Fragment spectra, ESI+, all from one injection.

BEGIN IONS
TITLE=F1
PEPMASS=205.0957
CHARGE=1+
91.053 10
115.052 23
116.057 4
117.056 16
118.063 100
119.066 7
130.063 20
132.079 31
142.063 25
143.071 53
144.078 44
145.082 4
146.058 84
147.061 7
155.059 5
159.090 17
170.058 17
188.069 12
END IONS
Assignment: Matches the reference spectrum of Tryptophan. Formula C11H12N2O2, ion [M+H]+, structure NC(Cc1c[nH]c2ccccc12)C(=O)O. (Organoheterocyclic compounds > Indoles and derivatives). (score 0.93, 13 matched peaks). Retention time: 0.8 min.
Peaks: 91.053 C7H7+; 115.052 C9H7+ (loss of C2H6N2O2); 118.063 C8H8N+ from *c1c[nH]c2ccccc12; 130.063 C9H8N+ indolylmethyl (quinolinium); 132.079 C9H10N+ from *Cc1c[nH]c2ccccc12; 142.063 C10H8N+ (loss of CH5NO2); 144.078 C10H10N+ (loss of CH3NO2); 146.058 C9H8NO+ (loss of C2H5NO); 159.090 C10H11N2+ tryptophan immonium; 170.058 C11H8NO+ (loss of H2O + NH3); 188.069 C11H10NO2+ (loss of NH3)

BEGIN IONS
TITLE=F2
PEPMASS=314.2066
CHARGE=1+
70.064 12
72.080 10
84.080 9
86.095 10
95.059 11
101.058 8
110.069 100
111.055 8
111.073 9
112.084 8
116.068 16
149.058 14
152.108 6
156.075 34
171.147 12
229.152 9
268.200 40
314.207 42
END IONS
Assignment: Composition C15H28N3O4+; not identified further. Class: Carboxylic acids and derivatives. Estimated probability 0.99. Retention time: 1.0 min.
Peaks: 70.064 C4H8N+; 72.080 C4H10N+; 84.080 C5H10N+; 86.095 C5H12N+; 95.059 C5H7N2+; 110.069 C5H8N3+; 111.055 C5H7N2O+; 116.068 C5H10NO2+; 149.058 C9H9O2+; 156.075 C6H10N3O2+; 171.147 C9H19N2O+; 229.152 C11H21N2O3+ (loss of C4H7NO); 268.200 C14H26N3O2+ (loss of CH2O2); 314.207 C15H28N3O4+ precursor

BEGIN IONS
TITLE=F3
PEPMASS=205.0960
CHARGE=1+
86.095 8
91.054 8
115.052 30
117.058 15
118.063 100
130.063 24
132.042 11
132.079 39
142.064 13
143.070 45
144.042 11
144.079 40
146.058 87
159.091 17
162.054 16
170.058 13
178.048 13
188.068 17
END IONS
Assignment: Neutral formula C11H12N2O2 ([M+H]+); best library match Tryptophan, SMILES NC(Cc1c[nH]c2ccccc12)C(=O)O. (Organoheterocyclic compounds > Indoles and derivatives). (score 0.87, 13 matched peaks). Retention time: 1.1 min.
Peaks: 91.054 C7H7+; 115.052 C9H7+ (loss of C2H6N2O2); 118.063 C8H8N+ from *c1c[nH]c2ccccc12; 130.063 C9H8N+ indolylmethyl (quinolinium); 132.079 C9H10N+ from *Cc1c[nH]c2ccccc12; 142.064 C10H8N+ (loss of CH5NO2); 144.079 C10H10N+ (loss of CH3NO2); 146.058 C9H8NO+ (loss of C2H5NO); 159.091 C10H11N2+ tryptophan immonium; 170.058 C11H8NO+ (loss of H2O + NH3); 188.068 C11H10NO2+ (loss of NH3)

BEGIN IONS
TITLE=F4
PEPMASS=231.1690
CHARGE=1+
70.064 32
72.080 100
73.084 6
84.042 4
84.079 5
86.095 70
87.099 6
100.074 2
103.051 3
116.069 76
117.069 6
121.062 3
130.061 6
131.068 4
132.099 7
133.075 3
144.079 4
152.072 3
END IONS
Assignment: C11H23N2O3+; most likely C11H22N2O3 as [M+H]+. No structure assigned. Class: Carboxylic acids and derivatives. Estimated probability 0.97. Retention time: 1.1 min.
Peaks: 70.064 C4H8N+; 72.080 C4H10N+; 84.079 C5H10N+; 86.095 C5H12N+; 116.069 C5H10NO2+; 117.069 C9H9+

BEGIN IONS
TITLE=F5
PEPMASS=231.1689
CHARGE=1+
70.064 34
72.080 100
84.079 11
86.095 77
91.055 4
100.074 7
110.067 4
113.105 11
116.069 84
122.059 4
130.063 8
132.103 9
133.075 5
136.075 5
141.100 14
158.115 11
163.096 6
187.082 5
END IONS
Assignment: C11H23N2O3+; most likely C11H22N2O3 as [M+H]+. No structure assigned. Class: Carboxylic acids and derivatives. Estimated probability 0.95. Retention time: 1.2 min.
Peaks: 70.064 C4H8N+; 72.080 C4H10N+; 84.079 C5H10N+; 86.095 C5H12N+; 91.055 C7H7+; 100.074 C5H10NO+; 113.105 C6H13N2+; 116.069 C5H10NO2+; 133.075 C8H9N2+ (loss of C3H14O3); 136.075 C8H10NO+ (loss of C3H13NO2); 141.100 C7H13N2O+ (loss of C4H10O2); 158.115 C8H16NO2+ (loss of C3H7NO)

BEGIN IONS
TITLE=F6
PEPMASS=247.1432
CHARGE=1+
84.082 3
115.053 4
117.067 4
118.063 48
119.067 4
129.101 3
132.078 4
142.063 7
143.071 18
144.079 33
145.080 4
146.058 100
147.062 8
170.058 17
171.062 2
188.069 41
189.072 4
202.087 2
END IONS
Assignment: Composition C14H19N2O2+; not identified further. Class: Carboxylic acids and derivatives. Estimated probability 1.00. Retention time: 1.2 min.
Peaks: 115.053 C9H7+; 117.067 C9H9+; 118.063 C8H8N+; 132.078 C9H10N+; 142.063 C10H8N+; 144.079 C10H10N+; 146.058 C9H8NO+; 170.058 C11H8NO+ (loss of C3H11NO); 188.069 C11H10NO2+ (loss of C3H9N)

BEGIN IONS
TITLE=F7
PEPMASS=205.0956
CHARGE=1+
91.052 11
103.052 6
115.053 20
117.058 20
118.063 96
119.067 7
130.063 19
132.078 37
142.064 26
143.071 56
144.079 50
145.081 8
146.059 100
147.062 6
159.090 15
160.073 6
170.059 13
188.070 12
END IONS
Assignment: Tryptophan, C11H12N2O2, [M+H]+, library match (level 2). SMILES NC(Cc1c[nH]c2ccccc12)C(=O)O. Belongs to Organoheterocyclic compounds > Indoles and derivatives. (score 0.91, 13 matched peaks). Retention time: 1.2 min.
Peaks: 91.052 C7H7+; 115.053 C9H7+ (loss of C2H6N2O2); 118.063 C8H8N+ from *c1c[nH]c2ccccc12; 130.063 C9H8N+ indolylmethyl (quinolinium); 132.078 C9H10N+ from *Cc1c[nH]c2ccccc12; 142.064 C10H8N+ (loss of CH5NO2); 144.079 C10H10N+ (loss of CH3NO2); 146.059 C9H8NO+ (loss of C2H5NO); 159.090 C10H11N2+ tryptophan immonium; 170.059 C11H8NO+ (loss of H2O + NH3); 188.070 C11H10NO2+ (loss of NH3)

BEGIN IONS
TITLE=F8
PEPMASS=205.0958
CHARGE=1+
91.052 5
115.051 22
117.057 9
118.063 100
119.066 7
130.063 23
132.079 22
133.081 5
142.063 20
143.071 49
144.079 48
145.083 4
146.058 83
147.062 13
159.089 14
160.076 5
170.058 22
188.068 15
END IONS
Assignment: [M+H]+, C11H12N2O2, NC(Cc1c[nH]c2ccccc12)C(=O)O, Tryptophan [level 2]. Belongs to Organoheterocyclic compounds / Indoles and derivatives. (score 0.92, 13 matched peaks). Retention time: 1.3 min.
Peaks: 91.052 C7H7+; 118.063 C8H8N+ from *c1c[nH]c2ccccc12; 130.063 C9H8N+ indolylmethyl (quinolinium); 132.079 C9H10N+ from *Cc1c[nH]c2ccccc12; 142.063 C10H8N+ (loss of CH5NO2); 144.079 C10H10N+ (loss of CH3NO2); 146.058 C9H8NO+ (loss of C2H5NO); 159.089 C10H11N2+ tryptophan immonium; 170.058 C11H8NO+ (loss of H2O + NH3); 188.068 C11H10NO2+ (loss of NH3)

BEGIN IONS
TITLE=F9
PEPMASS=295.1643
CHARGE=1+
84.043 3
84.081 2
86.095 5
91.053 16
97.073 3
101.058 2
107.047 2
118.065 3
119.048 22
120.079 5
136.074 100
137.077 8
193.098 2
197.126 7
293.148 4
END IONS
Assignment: C15H22N2O4, [M+H]+: H-Tyr-Leu-OH or an isomer (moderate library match). CC(C)CC(NC(=O)C(N)Cc1ccc(O)cc1)C(=O)O Alternative with the same formula: H-Tyr-Ile-OH (CCC(C)C(NC(=O)C(N)Cc1ccc(O)cc1)C(=O)O). Compound class: Organic acids and derivatives / Carboxylic acids and derivatives. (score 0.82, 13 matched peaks). Retention time: 1.3 min.
Peaks: 84.043 C4H6NO+; 84.081 C5H10N+; 86.095 C5H12N+; 91.053 C7H7+; 119.048 C8H7O+; 120.079 C8H10N+; 136.074 C8H10NO+

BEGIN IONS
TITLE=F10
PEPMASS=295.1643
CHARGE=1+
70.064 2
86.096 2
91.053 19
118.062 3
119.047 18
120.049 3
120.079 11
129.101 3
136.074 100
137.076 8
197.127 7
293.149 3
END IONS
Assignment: Tentative: H-Tyr-Leu-OH (C15H22N2O4, [M+H]+), CC(C)CC(NC(=O)C(N)Cc1ccc(O)cc1)C(=O)O, or a close isomer. The spectrum does not separate it from H-Tyr-Ile-OH (CCC(C)C(NC(=O)C(N)Cc1ccc(O)cc1)C(=O)O). Class: Organic acids and derivatives > Carboxylic acids and derivatives. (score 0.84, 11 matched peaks). Retention time: 1.3 min.
Peaks: 70.064 C4H8N+; 86.096 C5H12N+; 91.053 C7H7+; 119.047 C8H7O+; 120.079 C8H10N+; 129.101 C6H13N2O+; 136.074 C8H10NO+

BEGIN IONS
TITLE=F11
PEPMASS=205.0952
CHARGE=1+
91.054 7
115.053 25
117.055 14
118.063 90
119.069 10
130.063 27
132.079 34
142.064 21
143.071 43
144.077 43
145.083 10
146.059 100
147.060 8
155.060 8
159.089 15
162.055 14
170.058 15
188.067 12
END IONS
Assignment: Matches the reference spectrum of Tryptophan. Formula C11H12N2O2, ion [M+H]+, structure NC(Cc1c[nH]c2ccccc12)C(=O)O. Class: Organoheterocyclic compounds > Indoles and derivatives. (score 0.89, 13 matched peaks). Retention time: 1.4 min.
Peaks: 91.054 C7H7+; 115.053 C9H7+ (loss of C2H6N2O2); 118.063 C8H8N+ from *c1c[nH]c2ccccc12; 130.063 C9H8N+ indolylmethyl (quinolinium); 132.079 C9H10N+ from *Cc1c[nH]c2ccccc12; 142.064 C10H8N+ (loss of CH5NO2); 146.059 C9H8NO+ (loss of C2H5NO); 170.058 C11H8NO+ (loss of H2O + NH3); 188.067 C11H10NO2+ (loss of NH3)

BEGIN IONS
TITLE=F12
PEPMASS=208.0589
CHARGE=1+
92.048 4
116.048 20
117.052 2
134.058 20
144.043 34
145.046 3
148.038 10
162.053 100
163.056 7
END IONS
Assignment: C10H10NO4+; most likely C10H9NO4 as [M+H]+. No structure assigned. Class: Indoles and derivatives. Estimated probability 1.00. Retention time: 1.6 min.
Ranked candidates for C10H9NO4 [M+H]+: 2-(7-hydroxy-2-oxo-1,3-dihydroindol-3-yl)acetic acid, O=C(O)CC1C(=O)Nc2c(O)cccc21 (0.14); 2-(6-hydroxy-2-oxo-1,3-dihydroindol-3-yl)acetic acid, O=C(O)CC1C(=O)Nc2cc(O)ccc21 (0.05); 2-(5-hydroxy-2-oxo-1,3-dihydroindol-3-yl)acetic acid, O=C(O)CC1C(=O)Nc2ccc(O)cc21 (in silico) (0.03); other (0.78)
Peaks: 92.048 C6H6N+; 116.048 C8H6N+ (loss of C2H4O4); 134.058 C8H8NO+ (loss of C2H2O3); 144.043 C9H6NO+ (loss of CH2O2 + H2O); 148.038 C8H6NO2+ (loss of C2H4O2); 162.053 C9H8NO2+ (loss of CH2O2)

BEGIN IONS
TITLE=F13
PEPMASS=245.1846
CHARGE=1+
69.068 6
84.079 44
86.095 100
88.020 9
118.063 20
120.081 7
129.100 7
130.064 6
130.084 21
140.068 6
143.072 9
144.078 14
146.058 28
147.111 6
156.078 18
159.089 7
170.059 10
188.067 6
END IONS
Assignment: C12H25N2O3+; most likely C12H24N2O3 as [M+H]+. No structure assigned. Class: Carboxylic acids and derivatives. Estimated probability 0.95. Retention time: 1.6 min.
Peaks: 69.068 C5H9+; 84.079 C5H10N+; 86.095 C5H12N+; 118.063 C8H8N+; 120.081 C8H10N+; 129.100 C6H13N2O+; 130.064 C9H8N+; 130.084 C6H12NO2+; 147.111 C6H15N2O2+ (loss of C6H10O)

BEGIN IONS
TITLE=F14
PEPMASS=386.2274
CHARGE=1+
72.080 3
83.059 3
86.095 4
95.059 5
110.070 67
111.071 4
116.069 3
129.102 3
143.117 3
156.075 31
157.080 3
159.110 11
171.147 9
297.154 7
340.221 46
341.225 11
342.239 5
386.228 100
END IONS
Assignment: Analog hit: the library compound | CCCCCC(C)NC(Cc1cnc[nH]1)C(=O)O | [M+H]+ | delta +132.0423 | +C5H8O4. That gives C18H31N3O6 ([M+H]+). The scaffold is a hypothesis. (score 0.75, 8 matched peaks). Retention time: 1.6 min.
Peaks: 83.059 C4H7N2+; 95.059 C5H7N2+; 110.070 C5H8N3+; 156.075 C6H10N3O2+; 340.221 C17H30N3O4+ (loss of CH2O2); 386.228 C18H32N3O6+ precursor

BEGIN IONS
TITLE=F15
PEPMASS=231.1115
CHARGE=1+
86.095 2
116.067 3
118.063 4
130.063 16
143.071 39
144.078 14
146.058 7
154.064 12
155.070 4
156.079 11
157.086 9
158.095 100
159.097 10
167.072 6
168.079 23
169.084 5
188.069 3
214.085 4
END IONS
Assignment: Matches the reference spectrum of Tetrahydroharman-3-carboxylic acid. Formula C13H14N2O2, ion [M+H]+, structure CC1NC(C(=O)O)Cc2c1[nH]c1ccccc21. Compound class: Alkaloids and derivatives / Harmala alkaloids. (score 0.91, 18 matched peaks). Retention time: 1.7 min.
Peaks: 118.063 C8H8N+; 130.063 C9H8N+ indolylmethyl (quinolinium); 144.078 C10H10N+ (loss of C3H5NO2); 146.058 C9H8NO+ (loss of C4H7NO); 154.064 C11H8N+ (loss of C2H7NO2); 156.079 C11H10N+ (loss of C2H5NO2); 158.095 C11H12N+ (loss of C2H3NO2); 168.079 C12H10N+ (loss of CH5NO2); 188.069 C11H10NO2+ (loss of C2H5N); 214.085 C13H12NO2+ (loss of NH3)

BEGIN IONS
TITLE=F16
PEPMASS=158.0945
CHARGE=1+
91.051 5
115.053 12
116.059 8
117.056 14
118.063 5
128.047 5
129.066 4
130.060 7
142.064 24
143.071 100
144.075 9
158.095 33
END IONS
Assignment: Composition C11H12N+; not identified further. Possibly formed in the source. Estimated probability 1.00. Retention time: 1.7 min.
Peaks: 115.053 C9H7+ (loss of C2H5N); 118.063 C8H8N+ (loss of C3H4); 128.047 C9H6N+ (loss of C2H6); 142.064 C10H8N+ (loss of CH4); 158.095 C11H12N+ precursor

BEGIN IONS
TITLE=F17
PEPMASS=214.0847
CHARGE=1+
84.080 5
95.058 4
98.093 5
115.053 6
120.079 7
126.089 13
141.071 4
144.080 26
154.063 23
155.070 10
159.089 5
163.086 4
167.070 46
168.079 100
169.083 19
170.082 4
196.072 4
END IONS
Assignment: C13H12NO2+; most likely C13H11NO2 as [M+H]+. No structure assigned. Estimated probability 0.92. Retention time: 1.7 min.
Ranked candidates for C13H11NO2 [M+H]+: 5-(1H-indol-3-yl)penta-2,4-dienoic acid, O=C(O)C=CC=Cc1c[nH]c2ccccc12 (0.07); 2-(3H-pyrrolo[1,2-a]indol-3-yl)acetic acid, O=C(O)CC1C=Cn2c1cc1ccccc12 (0.05); other (0.88)
Peaks: 115.053 C9H7+ (loss of C4H5NO2); 144.080 C10H10N+ (loss of C3H2O2); 154.063 C11H8N+ (loss of C2H4O2); 168.079 C12H10N+ (loss of CH2O2); 196.072 C13H10NO+ (loss of H2O)

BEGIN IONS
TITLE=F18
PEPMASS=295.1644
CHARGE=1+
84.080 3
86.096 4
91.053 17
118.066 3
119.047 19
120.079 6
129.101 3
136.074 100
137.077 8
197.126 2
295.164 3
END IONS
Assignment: [M+H]+ of C15H22N2O4. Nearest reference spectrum H-Tyr-Leu-OH, C(CC(C)C)(NC(=O)C(N)Cc1ccc(O)cc1)C(=O)O; the fit is partial, so an isomer is as likely. The isomer H-Tyr-Ile-OH (CCC(C)C(NC(=O)C(N)Cc1ccc(O)cc1)C(=O)O) fits about as well. Compound class: Organic acids and derivatives > Carboxylic acids and derivatives. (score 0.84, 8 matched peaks). Retention time: 1.9 min.
Peaks: 86.096 C5H12N+; 91.053 C7H7+; 119.047 C8H7O+; 136.074 C8H10NO+; 295.164 C15H23N2O4+ precursor

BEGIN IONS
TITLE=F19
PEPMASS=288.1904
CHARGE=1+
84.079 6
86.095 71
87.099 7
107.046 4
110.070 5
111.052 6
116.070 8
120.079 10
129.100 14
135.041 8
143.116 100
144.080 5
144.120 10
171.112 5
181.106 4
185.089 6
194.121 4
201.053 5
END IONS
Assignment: C13H26N3O4+; most likely C13H25N3O4 as [M+H]+. No structure assigned. Estimated probability 0.96. Retention time: 1.9 min.
Ranked candidates for C13H25N3O4 [M+H]+: Gly-Ile-Val, CCC(C)C(NC(=O)CN)C(=O)NC(C(=O)O)C(C)C (0.08); Gly-Leu-Val, CC(C)CC(NC(=O)CN)C(=O)NC(C(=O)O)C(C)C (0.05); Leu-Gly-Val, CC(C)CC(N)C(=O)NCC(=O)NC(C(=O)O)C(C)C (0.04); other (0.83)
Peaks: 84.079 C5H10N+; 86.095 C5H12N+; 110.070 C5H8N3+; 116.070 C5H10NO2+; 120.079 C8H10N+; 129.100 C6H13N2O+; 143.116 C7H15N2O+; 144.080 C10H10N+; 171.112 C8H15N2O2+; 185.089 C8H13N2O3+

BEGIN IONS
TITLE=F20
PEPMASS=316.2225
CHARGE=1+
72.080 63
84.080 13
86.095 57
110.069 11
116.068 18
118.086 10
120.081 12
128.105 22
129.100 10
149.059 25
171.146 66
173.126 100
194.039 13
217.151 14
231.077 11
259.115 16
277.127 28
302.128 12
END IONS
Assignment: C15H30N3O4+; most likely C15H29N3O4 as [M+H]+. No structure assigned. Estimated probability 0.93. Retention time: 1.9 min.
Peaks: 72.080 C4H10N+; 84.080 C5H10N+; 86.095 C5H12N+; 110.069 C5H8N3+; 116.068 C5H10NO2+; 118.086 C5H12NO2+; 128.105 C7H14NO+; 129.100 C6H13N2O+; 149.059 C9H9O2+; 171.146 C9H19N2O+; 173.126 C8H17N2O2+; 217.151 C10H21N2O3+ (loss of C5H9NO)

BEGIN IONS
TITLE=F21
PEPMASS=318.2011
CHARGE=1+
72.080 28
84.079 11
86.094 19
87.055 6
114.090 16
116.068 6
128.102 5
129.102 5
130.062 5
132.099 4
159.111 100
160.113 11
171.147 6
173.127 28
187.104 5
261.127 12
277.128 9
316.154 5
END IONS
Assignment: C14H28N3O5+; most likely C14H27N3O5 as [M+H]+. No structure assigned. Class: Carboxylic acids and derivatives. Estimated probability 0.96. Retention time: 2.0 min.
Ranked candidates for C14H27N3O5 [M+H]+: Ser-Val-Leu, CC(C)CC(NC(=O)C(NC(=O)C(N)CO)C(C)C)C(=O)O (0.08); Ser-Val-Ile, CCC(C)C(NC(=O)C(NC(=O)C(N)CO)C(C)C)C(=O)O (0.05); Ser-Leu-Val, CC(C)CC(NC(=O)C(N)CO)C(=O)NC(C(=O)O)C(C)C (0.03); other (0.84)
Peaks: 72.080 C4H10N+; 84.079 C5H10N+; 86.094 C5H12N+; 87.055 C3H7N2O+; 114.090 C6H12NO+; 116.068 C5H10NO2+; 129.102 C6H13N2O+; 130.062 C9H8N+; 159.111 C7H15N2O2+; 171.147 C9H19N2O+; 173.127 C8H17N2O2+; 187.104 C8H15N2O3+

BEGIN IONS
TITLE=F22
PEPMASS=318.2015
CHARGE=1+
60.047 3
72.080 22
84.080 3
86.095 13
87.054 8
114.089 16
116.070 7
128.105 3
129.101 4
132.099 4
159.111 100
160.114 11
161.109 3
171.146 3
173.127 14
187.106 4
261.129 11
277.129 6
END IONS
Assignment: C14H28N3O5+; most likely C14H27N3O5 as [M+H]+. No structure assigned. Class: Carboxylic acids and derivatives. Estimated probability 0.96. Retention time: 2.0 min.
Ranked candidates for C14H27N3O5 [M+H]+: Ser-Val-Leu, CC(C)CC(NC(=O)C(NC(=O)C(N)CO)C(C)C)C(=O)O (0.08); Ser-Val-Ile, CCC(C)C(NC(=O)C(NC(=O)C(N)CO)C(C)C)C(=O)O (0.05); Ser-Leu-Val, CC(C)CC(NC(=O)C(N)CO)C(=O)NC(C(=O)O)C(C)C (0.03); other (0.84)
Peaks: 72.080 C4H10N+; 86.095 C5H12N+; 87.054 C3H7N2O+; 114.089 C6H12NO+; 116.070 C5H10NO2+; 129.101 C6H13N2O+; 159.111 C7H15N2O2+; 173.127 C8H17N2O2+; 187.106 C8H15N2O3+

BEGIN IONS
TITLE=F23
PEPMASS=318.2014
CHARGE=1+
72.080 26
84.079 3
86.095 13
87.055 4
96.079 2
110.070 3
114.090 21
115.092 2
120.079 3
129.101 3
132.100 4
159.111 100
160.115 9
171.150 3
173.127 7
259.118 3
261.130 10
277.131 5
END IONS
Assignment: C14H28N3O5+; most likely C14H27N3O5 as [M+H]+. No structure assigned. Class: Carboxylic acids and derivatives. Estimated probability 0.97. Retention time: 2.1 min.
Ranked candidates for C14H27N3O5 [M+H]+: Ser-Val-Leu, CC(C)CC(NC(=O)C(NC(=O)C(N)CO)C(C)C)C(=O)O (0.14); Ser-Val-Ile, CCC(C)C(NC(=O)C(NC(=O)C(N)CO)C(C)C)C(=O)O (0.07); other (0.79)
Peaks: 72.080 C4H10N+; 86.095 C5H12N+; 87.055 C3H7N2O+; 114.090 C6H12NO+; 132.100 C6H14NO2+; 159.111 C7H15N2O2+; 173.127 C8H17N2O2+

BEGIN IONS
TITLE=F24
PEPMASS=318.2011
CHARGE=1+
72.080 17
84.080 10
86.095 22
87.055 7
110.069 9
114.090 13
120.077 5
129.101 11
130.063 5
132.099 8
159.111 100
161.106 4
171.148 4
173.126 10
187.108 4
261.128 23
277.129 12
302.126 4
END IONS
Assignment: C14H28N3O5+; most likely C14H27N3O5 as [M+H]+. No structure assigned. Class: Carboxylic acids and derivatives. Estimated probability 0.94. Retention time: 2.1 min.
Ranked candidates for C14H27N3O5 [M+H]+: Ser-Val-Leu, CC(C)CC(NC(=O)C(NC(=O)C(N)CO)C(C)C)C(=O)O (0.13); Ser-Val-Ile, CCC(C)C(NC(=O)C(NC(=O)C(N)CO)C(C)C)C(=O)O (0.07); other (0.80)
Peaks: 72.080 C4H10N+; 84.080 C5H10N+; 86.095 C5H12N+; 87.055 C3H7N2O+; 110.069 C5H8N3+; 114.090 C6H12NO+; 129.101 C6H13N2O+; 130.063 C9H8N+; 132.099 C6H14NO2+; 159.111 C7H15N2O2+; 173.126 C8H17N2O2+

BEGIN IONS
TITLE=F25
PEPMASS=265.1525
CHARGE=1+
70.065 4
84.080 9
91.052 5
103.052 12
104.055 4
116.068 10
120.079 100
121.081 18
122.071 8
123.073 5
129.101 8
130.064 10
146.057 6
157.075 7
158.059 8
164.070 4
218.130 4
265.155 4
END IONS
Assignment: C14H21N2O3+; most likely C14H20N2O3 as [M+H]+. No structure assigned. Class: Carboxylic acids and derivatives. Estimated probability 0.92. Retention time: 2.1 min.
Peaks: 70.065 C4H8N+; 84.080 C5H10N+; 103.052 C8H7+; 116.068 C5H10NO2+; 120.079 C8H10N+; 129.101 C6H13N2O+; 130.064 C9H8N+; 164.070 C9H10NO2+; 265.155 C14H21N2O3+ precursor

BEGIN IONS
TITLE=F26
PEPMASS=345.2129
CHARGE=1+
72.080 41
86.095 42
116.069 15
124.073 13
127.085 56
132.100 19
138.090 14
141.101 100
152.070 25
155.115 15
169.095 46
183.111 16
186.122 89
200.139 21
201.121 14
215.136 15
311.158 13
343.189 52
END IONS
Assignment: C15H29N4O5+; most likely C15H28N4O5 as [M+H]+. No structure assigned. Estimated probability 0.98. Retention time: 2.2 min.
Ranked candidates for C15H28N4O5 [M+H]+: Asn-Val-Leu, CC(C)CC(NC(=O)C(NC(=O)C(N)CC(N)=O)C(C)C)C(=O)O (0.19); Asn-Val-Ile, CCC(C)C(NC(=O)C(NC(=O)C(N)CC(N)=O)C(C)C)C(=O)O (0.05); other (0.76)
Peaks: 72.080 C4H10N+; 86.095 C5H12N+; 116.069 C5H10NO2+; 127.085 C6H11N2O+; 132.100 C6H14NO2+; 138.090 C8H12NO+; 141.101 C7H13N2O+; 152.070 C8H10NO2+; 155.115 C8H15N2O+; 169.095 C8H13N2O2+; 183.111 C9H15N2O2+; 186.122 C8H16N3O2+; 201.121 C9H17N2O3+; 215.136 C10H19N2O3+

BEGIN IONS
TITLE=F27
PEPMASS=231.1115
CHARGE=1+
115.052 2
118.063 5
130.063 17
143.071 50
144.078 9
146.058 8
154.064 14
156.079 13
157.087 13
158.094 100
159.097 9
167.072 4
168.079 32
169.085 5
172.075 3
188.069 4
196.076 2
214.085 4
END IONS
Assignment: [M+H]+, C13H14N2O2, CC1NC(C(=O)O)Cc2c1[nH]c1ccccc21, Tetrahydroharman-3-carboxylic acid [level 2]. (Alkaloids and derivatives / Harmala alkaloids). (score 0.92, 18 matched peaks). Retention time: 2.3 min.
Peaks: 118.063 C8H8N+; 130.063 C9H8N+ indolylmethyl (quinolinium); 144.078 C10H10N+ (loss of C3H5NO2); 146.058 C9H8NO+ (loss of C4H7NO); 154.064 C11H8N+ (loss of C2H7NO2); 156.079 C11H10N+ (loss of C2H5NO2); 158.094 C11H12N+ (loss of C2H3NO2); 168.079 C12H10N+ (loss of CH5NO2); 188.069 C11H10NO2+ (loss of C2H5N); 214.085 C13H12NO2+ (loss of NH3)

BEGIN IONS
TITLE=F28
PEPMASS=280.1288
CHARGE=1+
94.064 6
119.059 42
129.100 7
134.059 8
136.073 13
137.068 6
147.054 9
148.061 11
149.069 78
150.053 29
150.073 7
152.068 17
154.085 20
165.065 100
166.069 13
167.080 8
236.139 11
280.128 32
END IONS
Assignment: Composition C13H18N3O4+; not identified further. Estimated probability 0.93. Retention time: 2.3 min.
Ranked candidates for C13H17N3O4 [M+H]+: Cc1ncc(CO)c(C=NN2CCCC2C(=O)O)c1O (in silico) (0.12); other (0.88)
Peaks: 94.064 C6H8N+; 119.059 C7H7N2+; 129.100 C6H13N2O+; 134.059 C8H8NO+; 136.073 C8H10NO+; 137.068 C7H9N2O+; 147.054 C8H7N2O+; 149.069 C8H9N2O+; 150.053 C8H8NO2+; 152.068 C8H10NO2+; 154.085 C8H12NO2+; 165.065 C8H9N2O2+; 167.080 C8H11N2O2+; 280.128 C13H18N3O4+ precursor

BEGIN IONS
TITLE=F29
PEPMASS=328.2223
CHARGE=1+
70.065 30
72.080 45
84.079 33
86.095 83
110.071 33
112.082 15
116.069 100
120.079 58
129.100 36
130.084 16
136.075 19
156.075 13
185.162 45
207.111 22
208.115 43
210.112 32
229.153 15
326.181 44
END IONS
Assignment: C16H30N3O4+; most likely C16H29N3O4 as [M+H]+. No structure assigned. Estimated probability 0.94. Retention time: 2.4 min.
Peaks: 70.065 C4H8N+; 72.080 C4H10N+; 84.079 C5H10N+; 86.095 C5H12N+; 110.071 C5H8N3+; 116.069 C5H10NO2+; 120.079 C8H10N+; 129.100 C6H13N2O+; 130.084 C6H12NO2+; 136.075 C8H10NO+; 156.075 C6H10N3O2+; 185.162 C10H21N2O+; 210.112 C11H16NO3+; 229.153 C11H21N2O3+ (loss of C5H9NO)

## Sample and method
Sample origin: Homo sapiens
Mass spectrometer: maXis
Method: positive polarity, maXis Q-TOF
Material: homogenized human fecal material
Dataset: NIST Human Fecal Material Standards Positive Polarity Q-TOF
